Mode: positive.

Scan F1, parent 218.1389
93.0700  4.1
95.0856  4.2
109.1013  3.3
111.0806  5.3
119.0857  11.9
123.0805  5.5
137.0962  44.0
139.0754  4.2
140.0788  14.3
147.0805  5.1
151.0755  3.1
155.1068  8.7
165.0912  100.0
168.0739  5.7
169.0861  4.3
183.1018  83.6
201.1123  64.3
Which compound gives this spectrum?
The ion is C10H20NO4+. RT 5.6 min.
Assigned peaks: m/z 93.0700 C7H9+; m/z 95.0856 C7H11+; m/z 111.0806 C7H11O+; m/z 119.0857 C9H11+ (CH9NO4 lost); m/z 123.0805 C8H11O+ (C2H9NO3 lost); m/z 137.0962 C9H13O+ (CH7NO3 lost); m/z 139.0754 C8H11O2+ (C2H9NO2 lost); m/z 147.0805 C10H11O+ (H9NO3 lost); m/z 155.1068 C9H15O2+ (CH5NO2 lost); m/z 165.0912 C10H13O2+ (2 H2O + NH3 lost); m/z 169.0861 C9H13O3+ (CH7NO lost); m/z 183.1018 C10H15O3+ (H2O + NH3 lost); m/z 201.1123 C10H17O4+ (NH3 lost)

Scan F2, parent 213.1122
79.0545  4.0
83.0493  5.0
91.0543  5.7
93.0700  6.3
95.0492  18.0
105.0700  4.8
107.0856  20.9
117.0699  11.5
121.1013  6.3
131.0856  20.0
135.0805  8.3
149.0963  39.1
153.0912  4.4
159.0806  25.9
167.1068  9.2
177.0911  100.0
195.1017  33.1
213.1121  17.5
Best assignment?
The ion is C11H17O4+. RT 5.5 min.
Assigned peaks: m/z 79.0545 C6H7+; m/z 83.0493 C5H7O+; m/z 91.0543 C7H7+; m/z 93.0700 C7H9+; m/z 95.0492 C6H7O+; m/z 105.0700 C8H9+; m/z 107.0856 C8H11+; m/z 117.0699 C9H9+ (C2H8O4 lost); m/z 121.1013 C9H13+ (C2H4O4 lost); m/z 131.0856 C10H11+ (CH6O4 lost); m/z 135.0805 C9H11O+ (C2H6O3 lost); m/z 149.0963 C10H13O+ (CH2O2 + H2O lost); m/z 153.0912 C9H13O2+ (C2H4O2 lost); m/z 159.0806 C11H11O+ (3 H2O lost); m/z 167.1068 C10H15O2+ (CH2O2 lost); m/z 177.0911 C11H13O2+ (2 H2O lost); m/z 195.1017 C11H15O3+ (H2O lost); m/z 213.1121 C11H17O4+ precursor

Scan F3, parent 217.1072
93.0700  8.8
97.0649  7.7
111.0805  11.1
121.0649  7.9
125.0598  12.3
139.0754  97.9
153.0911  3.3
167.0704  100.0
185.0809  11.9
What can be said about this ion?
Likely formula C10H16O5 ([M+H]+, ion C10H17O5+). RT 5.3 min.
Assigned peaks: m/z 93.0700 C7H9+; m/z 97.0649 C6H9O+; m/z 111.0805 C7H11O+; m/z 121.0649 C8H9O+ (C2H8O4 lost); m/z 125.0598 C7H9O2+ (C3H8O3 lost); m/z 139.0754 C8H11O2+ (C2H6O3 lost); m/z 167.0704 C9H11O3+ (CH6O2 lost); m/z 185.0809 C9H13O4+ (CH4O lost)

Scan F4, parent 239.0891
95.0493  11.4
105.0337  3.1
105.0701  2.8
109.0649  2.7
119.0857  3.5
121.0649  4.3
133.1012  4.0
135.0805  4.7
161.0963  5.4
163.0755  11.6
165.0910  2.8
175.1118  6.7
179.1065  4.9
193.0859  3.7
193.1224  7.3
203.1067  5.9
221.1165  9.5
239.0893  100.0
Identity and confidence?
The ion is C10H16NaO5+. Another ion of the same compound would help confirm this. RT 5.3 min.
Assigned peaks: m/z 95.0493 C6H7O+; m/z 105.0337 C7H5O+; m/z 105.0701 C8H9+; m/z 109.0649 C7H9O+; m/z 119.0857 C9H11+; m/z 121.0649 C8H9O+; m/z 135.0805 C9H11O+; m/z 163.0755 C10H11O2+ (H5NaO3 lost); m/z 165.0910 C10H13O2+ (H3NaO3 lost); m/z 239.0893 C10H16NaO5+ precursor

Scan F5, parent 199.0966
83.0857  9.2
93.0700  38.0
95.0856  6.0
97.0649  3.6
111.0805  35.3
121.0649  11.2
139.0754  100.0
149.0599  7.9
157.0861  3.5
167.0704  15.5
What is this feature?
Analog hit: Papyracillic acid A | C=C1C(C)C(C)(O)OC12OC(=O)C=C2OC | [M+H]+ | delta -27.9949 | -CO. 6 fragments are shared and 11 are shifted. Formula C10H14O4, [M+H]+. The link is tentative. RT 5.5 min.
Assigned peaks: m/z 83.0857 C6H11+; m/z 93.0700 C7H9+; m/z 95.0856 C7H11+; m/z 97.0649 C6H9O+; m/z 111.0805 C7H11O+ (C3H4O3 lost); m/z 121.0649 C8H9O+ (C2H6O3 lost); m/z 139.0754 C8H11O2+ (C2H4O2 lost); m/z 149.0599 C9H9O2+ (CH6O2 lost); m/z 167.0704 C9H11O3+ (CH4O lost)

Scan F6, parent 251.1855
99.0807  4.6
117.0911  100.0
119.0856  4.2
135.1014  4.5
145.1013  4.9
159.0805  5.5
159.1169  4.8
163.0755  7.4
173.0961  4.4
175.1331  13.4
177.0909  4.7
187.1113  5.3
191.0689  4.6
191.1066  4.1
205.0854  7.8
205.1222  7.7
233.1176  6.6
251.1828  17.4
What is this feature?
Likely formula C12H26O5 ([M+H]+, ion C12H27O5+). Likely class: Organooxygen compounds. RT 5.2 min.
Assigned peaks: m/z 99.0807 C6H11O+; m/z 117.0911 C6H13O2+; m/z 119.0856 C9H11+; m/z 135.1014 C6H15O3+; m/z 175.1331 C9H19O3+ (C3H8O2 lost); m/z 251.1828 C12H27O5+ precursor

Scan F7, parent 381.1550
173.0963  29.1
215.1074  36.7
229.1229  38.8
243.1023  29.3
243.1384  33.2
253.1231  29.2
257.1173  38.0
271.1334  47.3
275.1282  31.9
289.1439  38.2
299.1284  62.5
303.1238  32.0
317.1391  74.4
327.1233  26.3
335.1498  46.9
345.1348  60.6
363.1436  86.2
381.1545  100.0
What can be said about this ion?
Likely formula C19H24O8 ([M+H]+, ion C19H25O8+). RT 5.6 min.
Assigned peaks: m/z 173.0963 C12H13O+; m/z 215.1074 C14H15O2+; m/z 229.1229 C15H17O2+; m/z 243.1023 C15H15O3+; m/z 243.1384 C16H19O2+; m/z 253.1231 C17H17O2+; m/z 257.1173 C16H17O3+; m/z 271.1334 C17H19O3+; m/z 275.1282 C16H19O4+; m/z 289.1439 C17H21O4+ (C2H4O4 lost); m/z 299.1284 C18H19O4+ (CH6O4 lost); m/z 303.1238 C17H19O5+ (C2H6O3 lost); m/z 317.1391 C18H21O5+ (CH2O2 + H2O lost); m/z 327.1233 C19H19O5+ (3 H2O lost); m/z 335.1498 C18H23O6+ (CH2O2 lost); m/z 345.1348 C19H21O6+ (2 H2O lost); m/z 363.1436 C19H23O7+ (H2O lost); m/z 381.1545 C19H25O8+ precursor

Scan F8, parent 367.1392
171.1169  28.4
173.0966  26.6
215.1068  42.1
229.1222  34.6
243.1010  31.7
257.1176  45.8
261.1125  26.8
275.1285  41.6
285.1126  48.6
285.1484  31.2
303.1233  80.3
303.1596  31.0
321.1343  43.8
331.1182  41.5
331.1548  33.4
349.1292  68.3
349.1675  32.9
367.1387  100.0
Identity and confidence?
The ion is C18H23O8+. RT 5.4 min.
Assigned peaks: m/z 171.1169 C13H15+; m/z 173.0966 C12H13O+; m/z 215.1068 C14H15O2+; m/z 229.1222 C15H17O2+; m/z 243.1010 C15H15O3+; m/z 257.1176 C16H17O3+; m/z 261.1125 C15H17O4+; m/z 275.1285 C16H19O4+ (C2H4O4 lost); m/z 285.1126 C17H17O4+ (CH6O4 lost); m/z 303.1233 C17H19O5+ (CH2O2 + H2O lost); m/z 321.1343 C17H21O6+ (CH2O2 lost); m/z 331.1182 C18H19O6+ (2 H2O lost); m/z 349.1292 C18H21O7+ (H2O lost); m/z 367.1387 C18H23O8+ precursor

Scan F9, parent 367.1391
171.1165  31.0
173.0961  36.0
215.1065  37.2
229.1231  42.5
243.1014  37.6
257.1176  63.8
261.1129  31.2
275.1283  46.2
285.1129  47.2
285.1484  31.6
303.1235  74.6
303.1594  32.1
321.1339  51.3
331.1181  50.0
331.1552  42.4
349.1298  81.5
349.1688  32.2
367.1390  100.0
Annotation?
Likely formula C18H22O8 ([M+H]+, ion C18H23O8+). RT 5.3 min.
Assigned peaks: m/z 171.1165 C13H15+; m/z 173.0961 C12H13O+; m/z 215.1065 C14H15O2+; m/z 229.1231 C15H17O2+; m/z 243.1014 C15H15O3+; m/z 257.1176 C16H17O3+; m/z 261.1129 C15H17O4+; m/z 275.1283 C16H19O4+ (C2H4O4 lost); m/z 285.1129 C17H17O4+ (CH6O4 lost); m/z 303.1235 C17H19O5+ (CH2O2 + H2O lost); m/z 321.1339 C17H21O6+ (CH2O2 lost); m/z 331.1181 C18H19O6+ (2 H2O lost); m/z 349.1298 C18H21O7+ (H2O lost); m/z 367.1390 C18H23O8+ precursor

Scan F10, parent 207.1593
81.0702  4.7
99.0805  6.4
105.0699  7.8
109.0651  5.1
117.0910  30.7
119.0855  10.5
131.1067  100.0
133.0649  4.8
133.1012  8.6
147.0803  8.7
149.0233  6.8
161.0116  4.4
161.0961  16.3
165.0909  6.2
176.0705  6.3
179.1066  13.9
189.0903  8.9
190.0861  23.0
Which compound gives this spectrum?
Likely formula C10H22O4 ([M+H]+, ion C10H23O4+). Likely class: Organooxygen compounds. RT 5.3 min.
Assigned peaks: m/z 81.0702 C6H9+; m/z 99.0805 C6H11O+; m/z 105.0699 C8H9+; m/z 109.0651 C7H9O+ (C3H14O3 lost); m/z 117.0910 C6H13O2+ (C4H10O2 lost); m/z 119.0855 C9H11+ (CH12O4 lost); m/z 131.1067 C7H15O2+ (C3H8O2 lost)

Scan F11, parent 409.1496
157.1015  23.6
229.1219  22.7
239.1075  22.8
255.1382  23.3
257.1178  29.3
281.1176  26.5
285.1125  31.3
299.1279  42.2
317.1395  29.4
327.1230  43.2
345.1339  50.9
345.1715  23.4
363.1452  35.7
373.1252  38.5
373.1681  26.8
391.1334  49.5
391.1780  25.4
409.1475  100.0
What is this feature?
Likely formula C20H24O9 ([M+H]+, ion C20H25O9+). RT 5.6 min.
Assigned peaks: m/z 157.1015 C12H13+; m/z 229.1219 C15H17O2+; m/z 239.1075 C16H15O2+; m/z 255.1382 C17H19O2+; m/z 257.1178 C16H17O3+; m/z 281.1176 C18H17O3+; m/z 285.1125 C17H17O4+; m/z 299.1279 C18H19O4+; m/z 317.1395 C18H21O5+ (C2H4O4 lost); m/z 327.1230 C19H19O5+ (CH6O4 lost); m/z 345.1339 C19H21O6+ (CH2O2 + H2O lost); m/z 363.1452 C19H23O7+ (CH2O2 lost); m/z 409.1475 C20H25O9+ precursor

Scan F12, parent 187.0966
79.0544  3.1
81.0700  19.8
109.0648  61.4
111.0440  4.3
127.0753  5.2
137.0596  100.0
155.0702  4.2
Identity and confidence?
The ion is C9H15O4+. RT 5.6 min.
Assigned peaks: m/z 81.0700 C6H9+; m/z 109.0648 C7H9O+ (C2H6O3 lost); m/z 111.0440 C6H7O2+ (C3H8O2 lost); m/z 127.0753 C7H11O2+ (C2H4O2 lost); m/z 137.0596 C8H9O2+ (CH6O2 lost); m/z 155.0702 C8H11O3+ (CH4O lost)

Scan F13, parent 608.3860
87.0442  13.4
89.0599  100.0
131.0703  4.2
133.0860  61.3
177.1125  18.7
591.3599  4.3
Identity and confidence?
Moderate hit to HO-PEG13-OH, OCCOCCOCCOCCOCCOCCOCCOCCOCCOCCOCCOCCOCCO; C26H54O14 as [M+NH4]+. The formula is firmer than the structure. RT 5.2 min.
Assigned peaks: m/z 87.0442 C4H7O2+; m/z 89.0599 C4H9O2+; m/z 133.0860 C6H13O3+; m/z 177.1125 C8H17O4+

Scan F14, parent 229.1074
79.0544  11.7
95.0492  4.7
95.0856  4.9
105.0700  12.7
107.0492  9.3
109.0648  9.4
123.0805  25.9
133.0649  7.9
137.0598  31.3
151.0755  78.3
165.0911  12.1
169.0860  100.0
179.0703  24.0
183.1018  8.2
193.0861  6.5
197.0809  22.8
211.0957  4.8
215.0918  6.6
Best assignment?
Likely formula C11H16O5 ([M+H]+, ion C11H17O5+). RT 5.3 min.
Assigned peaks: m/z 79.0544 C6H7+; m/z 95.0492 C6H7O+; m/z 95.0856 C7H11+; m/z 105.0700 C8H9+; m/z 107.0492 C7H7O+; m/z 109.0648 C7H9O+; m/z 123.0805 C8H11O+; m/z 133.0649 C9H9O+ (C2H8O4 lost); m/z 137.0598 C8H9O2+ (C3H8O3 lost); m/z 151.0755 C9H11O2+ (C2H6O3 lost); m/z 165.0911 C10H13O2+ (CH2O2 + H2O lost); m/z 169.0860 C9H13O3+ (C2H4O2 lost); m/z 179.0703 C10H11O3+ (CH6O2 lost); m/z 183.1018 C10H15O3+ (CH2O2 lost); m/z 193.0861 C11H13O3+ (2 H2O lost); m/z 197.0809 C10H13O4+ (CH4O lost); m/z 211.0957 C11H15O4+ (H2O lost); m/z 215.0918 C10H15O5+ (CH2 lost)

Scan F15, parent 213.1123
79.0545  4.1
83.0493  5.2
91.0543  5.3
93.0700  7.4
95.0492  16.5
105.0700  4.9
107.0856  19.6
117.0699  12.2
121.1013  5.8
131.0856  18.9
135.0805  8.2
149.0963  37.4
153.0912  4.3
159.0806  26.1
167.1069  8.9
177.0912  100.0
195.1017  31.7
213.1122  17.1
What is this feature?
The ion is C11H17O4+. RT 5.6 min.
Assigned peaks: m/z 79.0545 C6H7+; m/z 83.0493 C5H7O+; m/z 91.0543 C7H7+; m/z 93.0700 C7H9+; m/z 95.0492 C6H7O+; m/z 105.0700 C8H9+; m/z 107.0856 C8H11+; m/z 117.0699 C9H9+ (C2H8O4 lost); m/z 121.1013 C9H13+ (C2H4O4 lost); m/z 131.0856 C10H11+ (CH6O4 lost); m/z 135.0805 C9H11O+ (C2H6O3 lost); m/z 149.0963 C10H13O+ (CH2O2 + H2O lost); m/z 153.0912 C9H13O2+ (C2H4O2 lost); m/z 159.0806 C11H11O+ (3 H2O lost); m/z 167.1069 C10H15O2+ (CH2O2 lost); m/z 177.0912 C11H13O2+ (2 H2O lost); m/z 195.1017 C11H15O3+ (H2O lost); m/z 213.1122 C11H17O4+ precursor

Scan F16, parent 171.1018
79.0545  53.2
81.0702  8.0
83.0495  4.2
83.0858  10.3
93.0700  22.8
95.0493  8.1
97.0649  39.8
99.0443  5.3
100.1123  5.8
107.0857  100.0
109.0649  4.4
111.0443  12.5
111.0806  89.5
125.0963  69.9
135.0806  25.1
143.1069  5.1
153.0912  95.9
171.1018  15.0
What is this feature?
Likely formula C9H14O3 ([M+H]+, ion C9H15O3+). RT 5.2 min.
Assigned peaks: m/z 79.0545 C6H7+ (C3H8O3 lost); m/z 81.0702 C6H9+ (C3H6O3 lost); m/z 83.0495 C5H7O+ (C4H8O2 lost); m/z 83.0858 C6H11+ (C3H4O3 lost); m/z 93.0700 C7H9+ (C2H6O3 lost); m/z 95.0493 C6H7O+ (C3H8O2 lost); m/z 97.0649 C6H9O+ (C3H6O2 lost); m/z 99.0443 C5H7O2+ (C4H8O lost); m/z 107.0857 C8H11+ (CH2O2 + H2O lost); m/z 109.0649 C7H9O+ (C2H6O2 lost); m/z 111.0443 C6H7O2+ (C3H8O lost); m/z 111.0806 C7H11O+ (C2H4O2 lost); m/z 125.0963 C8H13O+ (CH2O2 lost); m/z 135.0806 C9H11O+ (2 H2O lost); m/z 143.1069 C8H15O2+ (CO lost); m/z 153.0912 C9H13O2+ (H2O lost); m/z 171.1018 C9H15O3+ precursor

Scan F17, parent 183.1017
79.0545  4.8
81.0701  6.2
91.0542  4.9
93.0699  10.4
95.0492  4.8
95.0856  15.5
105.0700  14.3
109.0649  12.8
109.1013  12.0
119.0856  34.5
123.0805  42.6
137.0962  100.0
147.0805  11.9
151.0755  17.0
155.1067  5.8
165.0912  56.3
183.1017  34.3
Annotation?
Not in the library, but it fragments like 3,4-Dimethyl-5-pentyl-2-furanpropanoic acid (CCCCCc1oc(CCC(=O)O)c(C)c1C) offset by -56.0626 = -C4H8. (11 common, 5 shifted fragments) Formula C10H14O3, [M+H]+. The link is tentative. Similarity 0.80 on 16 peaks. RT 5.5 min.
Assigned peaks: m/z 79.0545 C6H7+; m/z 81.0701 C6H9+; m/z 91.0542 C7H7+ (C3H8O3 lost); m/z 93.0699 C7H9+ (C3H6O3 lost); m/z 95.0856 C7H11+ (C3H4O3 lost); m/z 105.0700 C8H9+ (C2H6O3 lost); m/z 109.0649 C7H9O+ (C3H6O2 lost); m/z 109.1013 C8H13+ (C2H2O3 lost); m/z 119.0856 C9H11+ (CH2O2 + H2O lost); m/z 123.0805 C8H11O+ (C2H4O2 lost); m/z 137.0962 C9H13O+ (CH2O2 lost); m/z 147.0805 C10H11O+ (2 H2O lost); m/z 151.0755 C9H11O2+ (CH4O lost); m/z 165.0912 C10H13O2+ (H2O lost); m/z 183.1017 C10H15O3+ precursor

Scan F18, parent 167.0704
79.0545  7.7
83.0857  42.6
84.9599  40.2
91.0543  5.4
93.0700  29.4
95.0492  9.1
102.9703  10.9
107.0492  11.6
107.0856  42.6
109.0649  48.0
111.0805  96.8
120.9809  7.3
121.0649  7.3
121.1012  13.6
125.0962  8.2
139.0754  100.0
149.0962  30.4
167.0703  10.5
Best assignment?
The ion is C9H11O3+. RT 5.5 min.
Assigned peaks: m/z 79.0545 C6H7+ (C3H4O3 lost); m/z 83.0857 C6H11+ (C3O3 lost); m/z 91.0543 C7H7+ (C2H4O3 lost); m/z 93.0700 C7H9+ (C2H2O3 lost); m/z 95.0492 C6H7O+ (C3H4O2 lost); m/z 107.0492 C7H7O+ (C2H4O2 lost); m/z 109.0649 C7H9O+ (C2H2O2 lost); m/z 111.0805 C7H11O+ (C2O2 lost); m/z 121.0649 C8H9O+ (CH2O2 lost); m/z 139.0754 C8H11O2+ (CO lost); m/z 167.0703 C9H11O3+ precursor

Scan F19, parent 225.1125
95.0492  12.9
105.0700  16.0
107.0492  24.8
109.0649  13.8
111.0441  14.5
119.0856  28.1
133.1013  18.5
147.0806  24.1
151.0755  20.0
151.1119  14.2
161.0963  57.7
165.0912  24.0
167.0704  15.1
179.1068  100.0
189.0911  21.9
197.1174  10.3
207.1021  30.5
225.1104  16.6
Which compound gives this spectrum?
The ion is C12H17O4+. RT 5.4 min.
Assigned peaks: m/z 95.0492 C6H7O+; m/z 105.0700 C8H9+; m/z 107.0492 C7H7O+; m/z 109.0649 C7H9O+; m/z 111.0441 C6H7O2+; m/z 119.0856 C9H11+; m/z 133.1013 C10H13+ (C2H4O4 lost); m/z 147.0806 C10H11O+ (C2H6O3 lost); m/z 151.0755 C9H11O2+ (C3H6O2 lost); m/z 151.1119 C10H15O+ (C2H2O3 lost); m/z 161.0963 C11H13O+ (CH2O2 + H2O lost); m/z 165.0912 C10H13O2+ (C2H4O2 lost); m/z 167.0704 C9H11O3+ (C3H6O lost); m/z 179.1068 C11H15O2+ (CH2O2 lost); m/z 189.0911 C12H13O2+ (2 H2O lost); m/z 197.1174 C11H17O3+ (CO lost); m/z 207.1021 C12H15O3+ (H2O lost); m/z 225.1104 C12H17O4+ precursor

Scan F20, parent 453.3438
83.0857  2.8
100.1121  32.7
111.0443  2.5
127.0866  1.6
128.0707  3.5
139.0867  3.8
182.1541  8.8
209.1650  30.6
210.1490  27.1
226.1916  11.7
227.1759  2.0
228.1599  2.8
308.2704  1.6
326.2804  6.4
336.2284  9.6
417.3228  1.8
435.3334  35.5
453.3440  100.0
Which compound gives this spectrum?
The ion is C24H45N4O4+. Likely class: Lactams. RT 5.2 min.
Assigned peaks: m/z 83.0857 C6H11+; m/z 100.1121 C6H14N+; m/z 111.0443 C6H7O2+; m/z 127.0866 C6H11N2O+; m/z 128.0707 C6H10NO2+; m/z 139.0867 C7H11N2O+; m/z 182.1541 C11H20NO+; m/z 209.1650 C12H21N2O+; m/z 210.1490 C12H20NO2+; m/z 226.1916 C12H24N3O+; m/z 227.1759 C12H23N2O2+; m/z 228.1599 C12H22NO3+; m/z 308.2704 C18H34N3O+; m/z 326.2804 C18H36N3O2+; m/z 336.2284 C18H30N3O3+; m/z 417.3228 C24H41N4O2+ (2 H2O lost); m/z 435.3334 C24H43N4O3+ (H2O lost); m/z 453.3440 C24H45N4O4+ precursor

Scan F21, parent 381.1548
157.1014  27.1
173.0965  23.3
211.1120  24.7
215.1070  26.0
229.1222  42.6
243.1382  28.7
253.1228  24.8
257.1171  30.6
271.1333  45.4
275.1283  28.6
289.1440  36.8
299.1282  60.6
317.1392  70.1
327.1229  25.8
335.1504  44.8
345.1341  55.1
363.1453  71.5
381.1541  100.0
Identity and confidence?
Likely formula C19H24O8 ([M+H]+, ion C19H25O8+). RT 5.4 min.
Assigned peaks: m/z 157.1014 C12H13+; m/z 173.0965 C12H13O+; m/z 211.1120 C15H15O+; m/z 215.1070 C14H15O2+; m/z 229.1222 C15H17O2+; m/z 243.1382 C16H19O2+; m/z 253.1228 C17H17O2+; m/z 257.1171 C16H17O3+; m/z 271.1333 C17H19O3+; m/z 275.1283 C16H19O4+; m/z 289.1440 C17H21O4+ (C2H4O4 lost); m/z 299.1282 C18H19O4+ (CH6O4 lost); m/z 317.1392 C18H21O5+ (CH2O2 + H2O lost); m/z 327.1229 C19H19O5+ (3 H2O lost); m/z 335.1504 C18H23O6+ (CH2O2 lost); m/z 345.1341 C19H21O6+ (2 H2O lost); m/z 363.1453 C19H23O7+ (H2O lost); m/z 381.1541 C19H25O8+ precursor

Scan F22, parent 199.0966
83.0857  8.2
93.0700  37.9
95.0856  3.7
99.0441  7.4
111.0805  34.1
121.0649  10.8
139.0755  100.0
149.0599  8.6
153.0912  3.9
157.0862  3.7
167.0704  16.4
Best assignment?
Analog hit: Papyracillic acid A | C=C1C(C)C(C)(O)OC12OC(=O)C=C2OC | [M+H]+ | delta -27.9949 | -CO. 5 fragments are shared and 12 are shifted. So [M+H]+ of C10H14O4. Treat the relationship as a lead only. RT 5.6 min.
Assigned peaks: m/z 83.0857 C6H11+; m/z 93.0700 C7H9+; m/z 95.0856 C7H11+; m/z 99.0441 C5H7O2+; m/z 111.0805 C7H11O+ (C3H4O3 lost); m/z 121.0649 C8H9O+ (C2H6O3 lost); m/z 139.0755 C8H11O2+ (C2H4O2 lost); m/z 149.0599 C9H9O2+ (CH6O2 lost); m/z 153.0912 C9H13O2+ (CH2O2 lost); m/z 167.0704 C9H11O3+ (CH4O lost)

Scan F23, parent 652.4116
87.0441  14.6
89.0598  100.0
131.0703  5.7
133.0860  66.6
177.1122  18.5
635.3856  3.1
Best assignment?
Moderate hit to HO-PEG14-OH, OCCOCCOCCOCCOCCOCCOCCOCCOCCOCCOCCOCCOCCOCCO; C28H58O15 as [M+NH4]+. The formula is firmer than the structure. RT 5.3 min.
Assigned peaks: m/z 87.0441 C4H7O2+; m/z 89.0598 C4H9O2+; m/z 131.0703 C6H11O3+; m/z 133.0860 C6H13O3+; m/z 177.1122 C8H17O4+; m/z 635.3856 C28H59O15+ (NH3 lost)

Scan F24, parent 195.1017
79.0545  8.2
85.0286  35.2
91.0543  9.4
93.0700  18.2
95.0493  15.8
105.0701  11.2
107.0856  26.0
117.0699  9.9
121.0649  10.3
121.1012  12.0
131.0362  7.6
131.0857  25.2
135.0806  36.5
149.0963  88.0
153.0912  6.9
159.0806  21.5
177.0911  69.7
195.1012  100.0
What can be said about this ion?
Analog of Terrecyclic Acid (C=C1C(=O)CC2C3CCC(C(=O)O)C12CC3(C)C); mass difference -54.0470, -C4H6. 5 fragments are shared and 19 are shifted. So [M+H]+ of C11H14O3. Treat the relationship as a lead only. RT 5.5 min.
Assigned peaks: m/z 79.0545 C6H7+; m/z 91.0543 C7H7+; m/z 93.0700 C7H9+; m/z 105.0701 C8H9+ (C3H6O3 lost); m/z 107.0856 C8H11+ (C3H4O3 lost); m/z 117.0699 C9H9+ (C2H6O3 lost); m/z 121.0649 C8H9O+ (C3H6O2 lost); m/z 121.1012 C9H13+ (C2H2O3 lost); m/z 131.0857 C10H11+ (CH2O2 + H2O lost); m/z 135.0806 C9H11O+ (C2H4O2 lost); m/z 149.0963 C10H13O+ (CH2O2 lost); m/z 153.0912 C9H13O2+ (C2H2O lost); m/z 159.0806 C11H11O+ (2 H2O lost); m/z 177.0911 C11H13O2+ (H2O lost); m/z 195.1012 C11H15O3+ precursor

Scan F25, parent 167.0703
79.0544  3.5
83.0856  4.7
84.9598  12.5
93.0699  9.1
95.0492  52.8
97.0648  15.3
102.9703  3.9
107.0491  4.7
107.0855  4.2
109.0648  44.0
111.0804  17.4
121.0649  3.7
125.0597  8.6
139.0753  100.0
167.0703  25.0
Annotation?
The ion is C9H11O3+. RT 5.3 min.
Assigned peaks: m/z 83.0856 C6H11+ (C3O3 lost); m/z 93.0699 C7H9+ (C2H2O3 lost); m/z 95.0492 C6H7O+ (C3H4O2 lost); m/z 97.0648 C6H9O+ (C3H2O2 lost); m/z 107.0491 C7H7O+ (C2H4O2 lost); m/z 109.0648 C7H9O+ (C2H2O2 lost); m/z 111.0804 C7H11O+ (C2O2 lost); m/z 125.0597 C7H9O2+ (C2H2O lost); m/z 139.0753 C8H11O2+ (CO lost); m/z 167.0703 C9H11O3+ precursor

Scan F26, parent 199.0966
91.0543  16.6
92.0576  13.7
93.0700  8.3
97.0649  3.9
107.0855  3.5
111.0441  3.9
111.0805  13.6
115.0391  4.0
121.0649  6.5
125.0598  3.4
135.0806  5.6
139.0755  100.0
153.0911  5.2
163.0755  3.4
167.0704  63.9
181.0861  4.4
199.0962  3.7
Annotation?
Likely formula C10H14O4 ([M+H]+, ion C10H15O4+). RT 5.4 min.
Assigned peaks: m/z 91.0543 C7H7+; m/z 93.0700 C7H9+; m/z 111.0805 C7H11O+ (C3H4O3 lost); m/z 115.0391 C5H7O3+ (C5H8O lost); m/z 121.0649 C8H9O+ (C2H6O3 lost); m/z 135.0806 C9H11O+ (CH2O2 + H2O lost); m/z 139.0755 C8H11O2+ (C2H4O2 lost); m/z 153.0911 C9H13O2+ (CH2O2 lost); m/z 167.0704 C9H11O3+ (CH4O lost); m/z 181.0861 C10H13O3+ (H2O lost); m/z 199.0962 C10H15O4+ precursor

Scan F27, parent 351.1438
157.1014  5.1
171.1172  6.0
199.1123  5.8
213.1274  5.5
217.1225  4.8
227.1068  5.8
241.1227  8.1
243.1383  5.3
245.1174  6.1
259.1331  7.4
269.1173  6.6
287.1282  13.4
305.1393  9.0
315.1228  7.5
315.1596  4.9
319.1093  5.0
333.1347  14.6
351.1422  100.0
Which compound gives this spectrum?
Likely formula C18H22O7 ([M+H]+, ion C18H23O7+). RT 5.6 min.
Assigned peaks: m/z 157.1014 C12H13+; m/z 171.1172 C13H15+; m/z 199.1123 C14H15O+; m/z 213.1274 C15H17O+; m/z 217.1225 C14H17O2+; m/z 227.1068 C15H15O2+; m/z 241.1227 C16H17O2+; m/z 243.1383 C16H19O2+; m/z 245.1174 C15H17O3+; m/z 259.1331 C16H19O3+ (C2H4O4 lost); m/z 269.1173 C17H17O3+ (CH6O4 lost); m/z 287.1282 C17H19O4+ (CH2O2 + H2O lost); m/z 305.1393 C17H21O5+ (CH2O2 lost); m/z 315.1228 C18H19O5+ (2 H2O lost); m/z 333.1347 C18H21O6+ (H2O lost); m/z 351.1422 C18H23O7+ precursor

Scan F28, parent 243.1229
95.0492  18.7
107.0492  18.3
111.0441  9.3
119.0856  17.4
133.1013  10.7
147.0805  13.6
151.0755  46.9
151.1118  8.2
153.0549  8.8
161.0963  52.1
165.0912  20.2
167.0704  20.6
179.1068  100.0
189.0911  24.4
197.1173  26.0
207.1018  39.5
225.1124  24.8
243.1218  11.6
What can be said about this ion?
Likely formula C12H18O5 ([M+H]+, ion C12H19O5+). RT 5.5 min.
Assigned peaks: m/z 95.0492 C6H7O+; m/z 107.0492 C7H7O+; m/z 111.0441 C6H7O2+; m/z 119.0856 C9H11+; m/z 133.1013 C10H13+; m/z 147.0805 C10H11O+ (C2H8O4 lost); m/z 151.0755 C9H11O2+ (C3H8O3 lost); m/z 151.1118 C10H15O+ (C2H4O4 lost); m/z 153.0549 C8H9O3+ (C4H10O2 lost); m/z 161.0963 C11H13O+ (CH6O4 lost); m/z 165.0912 C10H13O2+ (C2H6O3 lost); m/z 167.0704 C9H11O3+ (C3H8O2 lost); m/z 179.1068 C11H15O2+ (CH2O2 + H2O lost); m/z 189.0911 C12H13O2+ (3 H2O lost); m/z 197.1173 C11H17O3+ (CH2O2 lost); m/z 207.1018 C12H15O3+ (2 H2O lost); m/z 225.1124 C12H17O4+ (H2O lost); m/z 243.1218 C12H19O5+ precursor

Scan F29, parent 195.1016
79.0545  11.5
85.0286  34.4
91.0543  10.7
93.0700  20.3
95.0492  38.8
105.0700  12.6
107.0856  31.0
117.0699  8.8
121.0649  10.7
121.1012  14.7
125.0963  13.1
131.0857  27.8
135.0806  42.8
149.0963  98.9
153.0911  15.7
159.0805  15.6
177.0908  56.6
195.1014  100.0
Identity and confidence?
Level 3: related to the [M+H]+ ion of Terrecyclic Acid, C=C1C(=O)CC2C3CCC(C(=O)O)C12CC3(C)C, with -C4H6 (-54.0470 Da). (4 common, 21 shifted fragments) Formula C11H14O3, [M+H]+. Treat the relationship as a lead only. RT 5.4 min.
Assigned peaks: m/z 79.0545 C6H7+; m/z 91.0543 C7H7+; m/z 93.0700 C7H9+; m/z 105.0700 C8H9+ (C3H6O3 lost); m/z 107.0856 C8H11+ (C3H4O3 lost); m/z 117.0699 C9H9+ (C2H6O3 lost); m/z 121.0649 C8H9O+ (C3H6O2 lost); m/z 121.1012 C9H13+ (C2H2O3 lost); m/z 131.0857 C10H11+ (CH2O2 + H2O lost); m/z 135.0806 C9H11O+ (C2H4O2 lost); m/z 149.0963 C10H13O+ (CH2O2 lost); m/z 153.0911 C9H13O2+ (C2H2O lost); m/z 159.0805 C11H11O+ (2 H2O lost); m/z 177.0908 C11H13O2+ (H2O lost); m/z 195.1014 C11H15O3+ precursor

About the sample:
Source given for the study: environmental samples
Instrument: Q Exactive
Preparation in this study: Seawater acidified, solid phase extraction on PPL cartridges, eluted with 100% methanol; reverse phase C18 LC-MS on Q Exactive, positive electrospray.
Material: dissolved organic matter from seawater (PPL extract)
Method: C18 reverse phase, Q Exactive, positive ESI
Extract: solid phase extraction (PPL), methanol
Title: Lab ETNP 2017 and 2018
Keywords: DOM, marine metabolomes
